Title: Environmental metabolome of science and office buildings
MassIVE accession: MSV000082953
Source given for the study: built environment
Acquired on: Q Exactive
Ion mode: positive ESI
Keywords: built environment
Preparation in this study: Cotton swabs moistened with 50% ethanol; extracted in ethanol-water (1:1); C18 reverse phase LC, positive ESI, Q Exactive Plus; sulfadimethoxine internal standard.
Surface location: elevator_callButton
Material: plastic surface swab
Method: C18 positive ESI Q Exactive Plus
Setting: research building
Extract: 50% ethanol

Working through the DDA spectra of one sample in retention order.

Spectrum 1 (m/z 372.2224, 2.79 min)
73.028,64 <C3H5O2+>
87.044,4 <C4H7O2+>
89.060,100 <C4H9O2+>
90.063,3
103.039,3
107.070,3
117.054,3
133.086,69 <C6H13O3+>
134.089,3
177.112,19 <C8H17O4+>
205.107,4
210.148,2
221.138,3
239.149,3
283.175,4
327.201,41 <C14H31O8+>
328.204,4
355.196,14 <C15H31O9+>
Likely formula C15H30O9 ([M+NH4]+, ion C15H34NO9+). Likely class: Carboxylic acids and derivatives.
Chance of each structure for C15H30O9 [M+NH4]+: 22% O=COCCOCCOCCOCCOCCOCCOCCO (in silico); 5% O=C(O)CCOCCOCCOCCOCCOCCOCCO; 73% other

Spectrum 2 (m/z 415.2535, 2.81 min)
87.044,6 <C4H7O2+>
89.060,100 <C4H9O2+>
90.063,3
107.070,2 <C4H11O3+>
131.070,2 <C6H11O3+>
133.086,58 <C6H13O3+>
134.089,2
177.112,16 <C8H17O4+>
221.138,2 <C10H21O5+>
415.253,4 <C18H39O10+ precursor>
Nonaethylene glycol, C18H38O10, [M+H]+, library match (level 2). SMILES OCCOCCOCCOCCOCCOCCOCCOCCOCCO

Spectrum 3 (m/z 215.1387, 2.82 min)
56.050,7 <C3H6N+>
67.054,5 <C5H7+>
69.070,5 <C5H9+>
83.085,4 <C6H11+>
95.085,11 <C7H11+>
97.101,3
109.101,16 <C8H13+>
111.080,3
119.085,3
125.096,3
137.096,19 <C9H13O+>
145.065,3
154.122,100 <C9H16NO+>
155.106,7 <C9H15O2+>
155.126,5
172.133,50 <C9H18NO2+>
173.060,8
197.130,4
Likely formula C10H18N2O3 ([M+H]+, ion C10H19N2O3+).
Chance of each structure for C10H18N2O3 [M+H]+: 38% Dethiobiotin, CC1NC(=O)NC1CCCCCC(=O)O; 4% 2-[1-[(carbamoylamino)methyl]cyclohexyl]acetic acid, NC(=O)NCC1(CC(=O)O)CCCCC1; 58% other

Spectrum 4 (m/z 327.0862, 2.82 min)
87.044,4 <C4H7O2+>
89.060,26
109.065,2
123.044,14 <C7H7O2+>
133.086,15
147.044,14 <C9H7O2+>
163.039,9 <C9H7O3+>
165.055,3
175.039,100 <C10H7O3+>
176.042,7
177.054,14 <C10H9O3+>
177.112,4
181.050,3
189.054,12 <C11H9O3+>
205.049,19 <C11H9O4+>
217.049,11 <C12H9O4+>
309.076,9 <C18H13O5+>
327.086,72 <C18H15O6+ precursor>
Ion formula C18H15O6+; adduct and structure open.

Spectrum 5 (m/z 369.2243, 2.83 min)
87.044,3 <C4H7O2+>
89.060,1 <C4H9O2+>
99.044,1 <C5H7O2+>
133.086,1 <C6H13O3+>
159.065,2 <C7H11O4+>
167.068,1 <C7H12NaO3+>
168.063,1
207.138,1
225.146,1 <C11H22NaO3+>
335.169,1
351.177,2
351.214,10 <C18H32NaO5+>
352.217,1
369.224,100 <C18H34NaO6+ precursor>
Likely formula C18H34O6 ([M+Na]+, ion C18H34NaO6+).

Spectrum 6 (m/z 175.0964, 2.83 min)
55.018,2
55.055,13 <C4H7+>
69.070,14 <C5H9+>
83.085,100 <C6H11+>
84.089,4
87.044,3
87.080,3
93.070,2
97.028,3
111.080,53 <C7H11O+>
112.084,3
125.002,6
129.091,13 <C7H13O2+>
139.075,8 <C8H11O2+>
157.086,17 <C8H13O3+>
175.097,56 <C8H15O4+ precursor>
Ion formula C8H15O4+; adduct and structure open. Likely class: Fatty Acyls.

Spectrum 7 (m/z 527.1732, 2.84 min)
169.048,1
177.052,1
181.050,2 <C9H9O4+>
185.042,1
229.068,1 <C8H14NaO6+>
232.071,1
233.078,6 <C11H14NaO4+>
259.076,1
277.087,1 <C18H13O3+>
317.084,32 <C11H18NaO9+>
318.087,2
395.129,2
527.173,100 <C22H32NaO13+ precursor>
Likely formula C22H32O13 ([M+Na]+, ion C22H32NaO13+). Likely class: Organooxygen compounds.
Chance of each structure for C22H32O13 [M+Na]+: 15% CCC(=O)c1cc(OC)c(OC2OC(COC3OCC(O)(CO)C3O)C(O)C(O)C2O)c(OC)c1 (in silico); 4% COc1cc(C=CCO)cc(OC)c1OC1OC(COC2OCC(O)(CO)C2O)C(O)C(O)C1O; 3% CCC(=O)c1cc(OC)c(OC2OC(COC3(O)COCC3(O)CO)C(O)C(O)C2O)c(OC)c1 (in silico); 78% other

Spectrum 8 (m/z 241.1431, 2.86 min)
71.049,28 <C4H7O+>
93.070,17 <C7H9+>
95.049,27 <C6H7O+>
95.085,20 <C7H11+>
97.065,17 <C6H9O+>
99.044,100 <C5H7O2+>
109.065,20 <C7H9O+>
111.080,21 <C7H11O+>
123.080,31 <C8H11O+>
135.080,16 <C9H11O+>
137.096,17 <C9H13O+>
141.091,18 <C8H13O2+>
163.112,25 <C11H15O+>
181.122,20 <C11H17O2+>
205.122,36 <C13H17O2+>
219.081,16
223.132,55 <C13H19O3+>
241.142,32 <C13H21O4+ precursor>
Ion formula C13H21O4+; adduct and structure open.
Chance of each structure for C13H20O4 [M+H]+: 10% tridecane-2,5,8,11-tetrone, CCC(=O)CCC(=O)CCC(=O)CCC(C)=O; 6% tridecane-2,5,8,12-tetrone, CC(=O)CCCC(=O)CCC(=O)CCC(C)=O; 6% tridecane-2,5,9,12-tetrone, CC(=O)CCC(=O)CCCC(=O)CCC(C)=O; 78% other

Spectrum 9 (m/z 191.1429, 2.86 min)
105.070,19 <C8H9+>
107.085,17 <C8H11+>
119.085,16 <C9H11+>
121.101,14 <C9H13+>
131.049,19
131.085,30 <C10H11+>
133.101,100 <C10H13+>
135.080,23 <C9H11O+>
139.982,24
145.101,20 <C11H13+>
147.117,18 <C11H15+>
149.060,47
149.096,14 <C10H13O+>
149.132,18 <C11H17+>
167.977,53
173.096,16
173.132,54 <C13H17+>
191.143,57 <C13H19O+ precursor>
Ion formula C13H19O+; adduct and structure open.

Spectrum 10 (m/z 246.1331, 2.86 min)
76.039,20 <C2H6NO2+>
83.085,11 <C6H11+>
97.101,30 <C7H13+>
107.085,11 <C8H11+>
125.096,49 <C8H13O+>
165.091,10 <C10H13O2+>
169.086,17 <C9H13O3+>
171.101,15 <C9H15O3+>
182.117,73 <C10H16NO2+>
183.101,10 <C10H15O3+>
189.091,14
189.112,100 <C9H17O4+>
200.128,59 <C10H18NO3+>
203.070,12
209.129,24
227.140,13
228.123,67 <C11H18NO4+>
229.106,13 <C11H17O5+>
Ion formula C11H20NO5+; adduct and structure open.

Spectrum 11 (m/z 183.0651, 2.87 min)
53.039,2
95.049,47 <C6H7O+>
95.085,3
99.044,2
113.964,10
123.044,100 <C7H7O2+>
123.080,5
124.047,4
125.060,4 <C7H9O2+>
131.974,5
137.096,4
140.047,21 <C7H8O3+•>
141.958,3
155.070,43 <C8H11O3+>
159.969,5
165.091,6
183.065,14 <C9H11O4+ precursor>
Likely formula C9H10O4 ([M+H]+, ion C9H11O4+).
Chance of each structure for C9H10O4 [M+H]+: 29% Syringaldehyde, COc1cc(C=O)cc(OC)c1O; 3% 5-hydroxy-2,4-dimethoxybenzaldehyde, COc1cc(OC)c(C=O)cc1O; 3% 4-hydroxy-2,5-dimethoxybenzaldehyde, COc1cc(C=O)c(OC)cc1O; 65% other

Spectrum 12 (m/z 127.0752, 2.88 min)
67.054,4 <C5H7+>
69.070,5 <C5H9+>
71.049,6 <C4H7O+>
79.054,3
81.033,4 <C5H5O+>
81.070,20 <C6H9+>
82.065,7
83.049,100 <C5H7O+>
84.052,4
85.028,3
85.065,5 <C5H9O+>
99.044,4
99.080,5 <C6H11O+>
100.076,3
109.028,11
109.065,8 <C7H9O+>
109.101,17
127.075,21 <C7H11O2+ precursor>
Ion formula C7H11O2+; adduct and structure open.

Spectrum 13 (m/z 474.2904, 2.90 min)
87.044,27 <C4H7O2+>
89.060,73 <C4H9O2+>
103.039,100 <C4H7O3+>
131.070,14 <C6H11O3+>
133.086,71 <C6H13O3+>
147.065,15 <C6H11O4+>
163.097,5 <C7H15O4+>
175.096,10 <C8H15O4+>
177.112,28 <C8H17O4+>
191.091,12 <C8H15O5+>
207.122,5 <C9H19O5+>
221.137,5 <C10H21O5+>
235.117,13 <C10H19O6+>
383.227,5 <C17H35O9+>
411.225,4
429.232,53 <C18H37O11+>
430.236,8
474.290,39 <C20H44NO11+ precursor>
Likely formula C20H40O11 ([M+NH4]+, ion C20H44NO11+).
Chance of each structure for C20H40O11 [M+NH4]+: 19% CCOC(=O)COCCOCCOCCOCCOCCOCCOCCOCCO (in silico); 81% other

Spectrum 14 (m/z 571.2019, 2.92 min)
155.070,3
167.070,10 <C9H11O3+>
173.060,3
181.049,100 <C9H9O4+>
182.053,5
193.086,3
199.060,4
205.086,4
211.096,2
219.101,24 <C13H15O3+>
220.105,4
235.096,3
239.091,6 <C12H15O5+>
249.112,2
283.082,2
319.117,5 <C17H19O6+>
343.102,3
571.198,22 <C26H35O14+ precursor>
Likely formula C26H34O14 ([M+H]+, ion C26H35O14+).

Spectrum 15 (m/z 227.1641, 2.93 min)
71.049,38 <C4H7O+>
85.065,17 <C5H9O+>
93.070,15 <C7H9+>
99.044,28 <C5H7O2+>
99.080,16
107.085,15 <C8H11+>
109.101,41 <C8H13+>
121.101,14 <C9H13+>
123.080,100 <C8H11O+>
127.075,17 <C7H11O2+>
127.112,36 <C8H15O+>
133.101,39 <C10H13+>
135.080,15
149.132,15 <C11H17+>
151.112,52 <C10H15O+>
173.132,27 <C13H17+>
191.143,38 <C13H19O+>
209.153,85 <C13H21O2+>
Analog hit: 7-methylidene-10-oxo-4-propan-2-ylundec-5-enoic acid | C=C(C=CC(CCC(=O)O)C(C)C)CCC(C)=O | [M+H]+ | delta -26.0157 | -C2H2. Ion C13H23O3+, neutral C13H22O3. The link is tentative.

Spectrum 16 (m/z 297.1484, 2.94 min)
107.049,58 <C7H7O+>
121.065,7 <C8H9O+>
123.044,9 <C7H7O2+>
131.049,63 <C9H7O+>
132.057,28 <C9H8O+•>
133.065,100 <C9H9O+>
149.060,10 <C9H9O2+>
159.080,10 <C11H11O+>
177.091,15 <C11H13O2+>
199.075,23 <C13H11O2+>
211.075,29 <C14H11O2+>
215.036,18
225.091,14 <C15H13O2+>
233.047,18
237.091,36 <C16H13O2+>
256.063,8
279.138,82 <C19H19O2+>
280.141,9
Ion formula C19H21O3+; adduct and structure open.

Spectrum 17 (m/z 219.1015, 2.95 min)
129.070,5 <C10H9+>
131.085,12 <C10H11+>
141.070,6 <C11H9+>
157.065,9 <C11H9O+>
158.072,3
159.080,20 <C11H11O+>
161.096,2
169.065,6 <C12H9O+>
170.072,2
174.067,18 <C11H10O2+•>
175.075,7 <C11H11O2+>
186.068,5
187.075,6 <C12H11O2+>
189.091,63 <C12H13O2+>
190.094,5
191.107,6 <C12H15O2+>
201.091,24 <C13H13O2+>
219.101,100 <C13H15O3+ precursor>
Ion formula C13H15O3+; adduct and structure open. Co-elutes with 14, which gives this ion as a fragment: possibly formed in the source.

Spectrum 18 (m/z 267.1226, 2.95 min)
129.070,3
131.085,5 <C10H11+>
157.065,2
159.080,12 <C11H11O+>
161.096,4 <C11H13O+>
171.080,3
187.075,13 <C12H11O2+>
189.091,6 <C12H13O2+>
204.078,5
219.101,4 <C13H15O3+>
221.117,3
231.101,5 <C14H15O3+>
249.112,100 <C14H17O4+>
249.145,5
250.115,8
Likely formula C14H18O5 ([M+H]+, ion C14H19O5+).

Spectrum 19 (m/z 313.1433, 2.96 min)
91.054,17 <C7H7+>
151.039,80 <C8H7O3+>
209.117,28 <C12H17O3+>
211.075,44 <C14H11O2+>
221.096,12 <C16H13O+>
225.091,15 <C15H13O2+>
231.117,12 <C18H15+>
237.091,64 <C16H13O2+>
249.091,35 <C17H13O2+>
249.127,23 <C18H17O+>
251.106,19 <C17H15O2+>
253.121,15 <C17H17O2+>
253.144,11
259.112,41 <C19H15O+>
262.098,10 <C18H14O2+•>
277.122,100 <C19H17O2+>
278.125,12
295.131,25
Ion formula C19H21O4+; adduct and structure open.

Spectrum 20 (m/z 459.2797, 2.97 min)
87.044,8 <C4H7O2+>
89.060,100 <C4H9O2+>
90.063,3
107.070,2 <C4H11O3+>
131.070,3 <C6H11O3+>
133.086,57 <C6H13O3+>
134.089,2
177.112,15 <C8H17O4+>
221.138,2 <C10H21O5+>
459.280,3 <C20H43O11+ precursor>
Formula C20H42O11, ion [M+H]+. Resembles decaethylene glycol (OCCOCCOCCOCCOCCOCCOCCOCCOCCOCCO) but not peak for peak; possibly an isomer.

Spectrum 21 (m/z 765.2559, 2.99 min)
181.050,2 <C9H9O4+>
185.042,6 <C6H10NaO5+>
249.112,4
250.115,2
309.094,2 <C13H18NaO7+>
339.103,1
367.099,1 <C15H20NaO9+>
394.139,1
440.143,4 <C22H25NaO8+•>
441.151,5 <C22H26NaO8+>
449.141,3 <C20H26NaO10+>
573.195,1
587.174,1 <C27H32NaO13+>
601.189,3 <C28H34NaO13+>
602.196,4 <C28H35NaO13+•>
603.204,35 <C28H36NaO13+>
604.208,7
765.256,100 <C34H46NaO18+ precursor>
Eleutheroside E, C34H46O18, [M+Na]+, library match (level 2). SMILES COc1cc(C2OCC3C(c4cc(OC)c(OC5OC(CO)C(O)C(O)C5O)c(OC)c4)OCC23)cc(OC)c1OC1OC(CO)C(O)C(O)C1O Isomers are not excluded.

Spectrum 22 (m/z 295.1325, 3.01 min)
199.075,21 <C13H11O2+>
209.117,10
211.075,61 <C14H11O2+>
225.091,8 <C15H13O2+>
231.117,6 <C18H15+>
235.075,24 <C16H11O2+>
237.091,54 <C16H13O2+>
238.094,6
249.091,22 <C17H13O2+>
249.127,7 <C18H17O+>
251.106,7 <C17H15O2+>
253.086,43 <C16H13O3+>
259.112,20 <C19H15O+>
262.099,6
267.138,6 <C18H19O2+>
277.122,100 <C19H17O2+>
278.125,13
295.129,45
Ion formula C19H19O3+; adduct and structure open.

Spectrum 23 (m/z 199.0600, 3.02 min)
91.054,5 <C7H7+>
95.049,24 <C6H7O+>
106.992,8
123.044,21 <C7H7O2+>
125.002,29
128.951,9
135.080,7
140.047,100 <C7H8O3+•>
146.961,10
153.091,6
155.070,34 <C8H11O3+>
158.003,17
158.961,6
163.075,6
176.013,15
181.049,6 <C9H9O4+>
181.086,8
199.060,6 <C9H11O5+ precursor>
Likely formula C9H10O5 ([M+H]+, ion C9H11O5+). Likely class: Benzene and substituted derivatives.
Chance of each structure for C9H10O5 [M+H]+: 30% Syringic acid, COc1cc(C(=O)O)cc(OC)c1O; 24% 3-Hydroxy-4,5-dimethoxybenzoic acid, COc1cc(C(=O)O)cc(O)c1OC; 46% other

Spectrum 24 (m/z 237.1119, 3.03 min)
95.049,5 <C6H7O+>
99.044,5 <C5H7O2+>
109.065,9 <C7H9O+>
120.081,6
131.085,17 <C10H11+>
141.070,5 <C11H9+>
144.057,7
159.080,38 <C11H11O+>
175.075,11 <C11H11O2+>
177.091,6 <C11H13O2+>
187.075,48 <C12H11O2+>
189.091,9 <C12H13O2+>
205.086,6 <C12H13O3+>
207.101,17 <C12H15O3+>
219.101,100 <C13H15O3+>
219.137,5
220.105,8
237.112,37 <C13H17O4+ precursor>
Likely formula C13H16O4 ([M+H]+, ion C13H17O4+).
Chance of each structure for C13H16O4 [M+H]+: 32% COc1cc(C2OCC3COCC32)ccc1O; 11% COc1cc(C23COCC2COC3)ccc1O; 57% other

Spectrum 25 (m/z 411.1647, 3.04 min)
69.034,7 <C4H5O+>
85.028,28 <C4H5O2+>
97.028,11 <C5H5O2+>
127.039,8 <C6H7O3+>
145.050,6 <C6H9O4+>
145.065,5 <C10H9O+>
159.080,7 <C11H11O+>
173.096,8 <C12H13O+>
187.075,8 <C12H11O2+>
189.091,5 <C12H13O2+>
201.091,22 <C13H13O2+>
219.101,5 <C13H15O3+>
233.117,55 <C14H17O3+>
234.120,5
249.112,100 <C14H17O4+>
250.116,9
310.088,8
391.114,5
Ion formula C20H27O9+; adduct and structure open.

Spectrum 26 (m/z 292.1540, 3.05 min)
99.044,24 <C5H7O2+>
123.080,17 <C8H11O+>
127.112,14 <C8H15O+>
139.039,19 <C7H7O3+>
145.065,17 <C10H9O+>
145.101,12 <C11H13+>
149.096,12 <C10H13O+>
173.060,14 <C11H9O2+>
173.096,26 <C12H13O+>
175.075,19 <C11H11O2+>
181.085,17 <C10H13O3+>
189.127,16 <C13H17O+>
201.091,45 <C13H13O2+>
207.101,16 <C12H15O3+>
219.101,12 <C13H15O3+>
221.117,25 <C13H17O3+>
233.117,100 <C14H17O3+>
251.127,53 <C14H19O4+>
Ion formula probably C16H22NO4+.

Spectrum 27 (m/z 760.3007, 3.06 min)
85.028,4 <C4H5O2+>
145.065,4 <C10H9O+>
167.070,22 <C9H11O3+>
173.060,36 <C11H9O2+>
187.075,4 <C12H11O2+>
190.062,10 <C11H10O3+•>
203.070,5 <C12H11O3+>
205.086,100 <C12H13O3+>
206.089,8
217.086,27 <C13H13O3+>
219.101,4 <C13H15O3+>
235.096,24 <C13H15O4+>
247.096,7 <C14H15O4+>
265.107,42 <C14H17O5+>
266.110,4
330.109,6
383.148,9 <C22H23O6+>
401.159,14 <C22H25O7+>
Putatively Eleutheroside E (C34H46O18, [M+NH4]+): COc1cc(C2OCC3C(c4cc(OC)c(OC5OC(CO)C(O)C(O)C5O)c(OC)c4)OCC23)cc(OC)c1OC1OC(CO)C(O)C(O)C1O Stereochemistry is not determined.

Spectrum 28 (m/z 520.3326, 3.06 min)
87.044,9 <C4H7O2+>
89.060,100 <C4H9O2+>
90.063,2
107.070,3
131.070,3 <C6H11O3+>
133.086,65 <C6H13O3+>
134.089,2
175.096,2 <C8H15O4+>
177.112,21 <C8H17O4+>
221.138,4 <C10H21O5+>
283.175,2
503.306,14 <C22H47O12+>
504.309,2
[M+NH4]+, C22H46O12, OCCOCCOCCOCCOCCOCCOCCOCCOCCOCCOCCO, undecaethylene glycol [level 2]

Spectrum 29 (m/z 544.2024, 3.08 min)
81.033,2
89.060,6 <C4H9O2+>
133.086,3
155.070,4 <C8H11O3+>
167.070,49 <C9H11O3+>
168.074,3
181.049,100 <C9H9O4+>
182.053,5
199.060,8 <C9H11O5+>
325.091,8 <C15H17O8+>
343.102,7 <C15H19O9+>
Likely formula C24H30O13 ([M+NH4]+, ion C24H34NO13+). Likely class: Tannins.
Chance of each structure for C24H30O13 [M+NH4]+: 18% COc1cc(C(=O)OCC2OC(Oc3c(OC)cc(CO)cc3OC)C(O)C(O)C2O)cc(OC)c1O (in silico); 3% COc1cc(COC2OC(COC(=O)c3cc(OC)c(O)c(OC)c3)C(O)C(O)C2O)cc(OC)c1O (in silico); 79% other
